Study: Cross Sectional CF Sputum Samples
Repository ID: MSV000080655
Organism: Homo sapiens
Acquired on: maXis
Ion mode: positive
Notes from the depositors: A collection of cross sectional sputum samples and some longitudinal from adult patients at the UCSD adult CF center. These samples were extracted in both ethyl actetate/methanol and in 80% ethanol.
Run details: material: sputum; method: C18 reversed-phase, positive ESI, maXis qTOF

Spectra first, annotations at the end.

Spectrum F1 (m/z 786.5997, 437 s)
125.008 7; 176.068 5; 184.073 100 = C5H15NO4P+; 185.079 9; 208.006 6; 261.118 6; 300.167 7; 308.681 6; 332.144 5; 350.283 7; 378.289 5; 406.254 6; 421.266 6; 422.300 6 = C21H45NO5P+; 527.296 6; 546.354 11 = C28H53NO7P+; 548.280 6; 603.530 19; 604.536 10; 605.547 7 = C39H73O4+ loss of C5H12NO4P; 729.484 6; 786.591 8 = C44H85NO8P+ precursor
Spectrum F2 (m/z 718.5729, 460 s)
95.083 5; 97.062 5; 121.099 4; 124.995 5; 133.094 5; 137.101 4; 137.126 7; 140.138 5; 162.052 5; 184.073 100 = C5H15NO4P+; 185.072 10; 191.182 5; 294.320 5; 337.277 4; 339.288 11 = C21H39O3+; 340.297 5; 367.332 5; 383.275 5; 413.863 5; 449.861 6; 452.327 4; 571.255 4
Spectrum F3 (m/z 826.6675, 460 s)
98.985 7 = H4O4P+; 156.050 7; 172.970 7; 184.073 100 = C5H15NO4P+; 186.077 7; 201.132 7; 213.104 9; 256.166 6 = C10H27NO4P+; 264.269 7 = C18H34N+; 295.300 8 = C20H39O+; 390.182 6; 474.299 7 = C24H45NO6P+; 475.047 6; 510.287 7; 515.329 7; 517.397 7; 604.176 6; 618.582 6 = C40H76NO3+; 718.094 7; 763.416 7; 810.488 6; 826.666 26 = C48H93NO7P+ precursor
Spectrum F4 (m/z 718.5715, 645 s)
60.002 11; 83.013 10 = C4H3O2+; 90.982 10; 125.001 9 = C2H6O4P+; 135.120 10; 138.903 9; 184.073 100 = C5H15NO4P+; 185.080 14; 204.095 9; 242.089 11; 245.186 9; 265.078 11; 267.085 9; 284.081 11; 284.152 10; 294.297 9; 308.058 10; 322.207 9; 335.217 19; 491.381 10; 715.521 10; 716.507 21
Spectrum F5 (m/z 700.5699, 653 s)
135.120 11; 137.133 9 = C10H17+; 183.941 11; 184.074 13; 211.204 13 = C14H27O+; 214.158 8 = C15H20N+; 218.920 12; 226.958 10; 227.170 9; 252.272 14; 257.268 8; 264.267 100 = C18H34N+; 265.275 24; 267.023 9; 282.238 8; 282.280 38 = C18H36NO+; 313.197 9 = C24H25+; 388.856 8; 490.485 19; 502.503 10; 520.508 12 = C34H66NO2+ loss of C6H12O6; 587.262 8
Spectrum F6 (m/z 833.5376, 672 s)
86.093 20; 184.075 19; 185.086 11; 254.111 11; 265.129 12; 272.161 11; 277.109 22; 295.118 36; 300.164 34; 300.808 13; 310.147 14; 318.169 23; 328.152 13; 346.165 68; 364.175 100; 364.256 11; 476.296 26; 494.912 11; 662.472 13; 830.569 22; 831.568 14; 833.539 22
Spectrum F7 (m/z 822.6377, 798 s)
98.985 6 = H4O4P+; 125.000 11 = C2H6O4P+; 133.099 6; 158.969 7 = CH4O7P+; 174.038 6; 184.073 100 = C5H15NO4P+; 185.076 8; 276.027 6; 281.247 6 = C18H33O2+; 367.320 6 = C23H43O3+; 614.569 5; 635.531 6; 676.761 6; 721.288 6; 756.548 6; 759.531 14; 760.512 7; 763.555 10; 777.503 6; 818.592 11; 820.614 6; 822.637 9 = C48H89NO7P+ precursor
Spectrum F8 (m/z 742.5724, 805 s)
86.097 8 = C5H12N+; 90.976 7; 104.111 6; 125.000 6 = C2H6O4P+; 138.052 6; 184.073 100 = C5H15NO4P+; 184.099 21; 185.077 9; 186.082 6; 226.111 7; 267.260 7; 310.312 7 = C20H40NO+; 356.993 6; 363.289 5 = C23H39O3+; 496.913 9; 556.808 7; 561.528 6; 573.709 5; 603.544 6; 605.544 23; 682.472 6; 742.581 7 = C42H81NO7P+ precursor

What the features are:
F1 (786.5997): PC 36:2, C44H84NO8P, [M+H]+; phosphatidylcholine by its class-specific fragments.
F2 (718.5729): [M+H]+ of PC O-32:1, C40H80NO7P (rule-based lipid annotation). Only the total of carbons and double bonds is known.
F3 (826.6675): Lipid: PC O-40:3 (C48H92NO7P, [M+H]+).
F4 (718.5715): Lipid: PC O-32:1 (C40H80NO7P, [M+H]+).
F5 (700.5699): Lipid: HexCer 18:1;O2/16:0 (C40H77NO8, [M+H]+).
F6 (833.5376): No annotation.
F7 (822.6377): Lipid: PC O-40:5 (C48H88NO7P, [M+H]+).
F8 (742.5724): ether phosphatidylcholine; PC O-34:3; C42H80NO7P; [M+H]+.
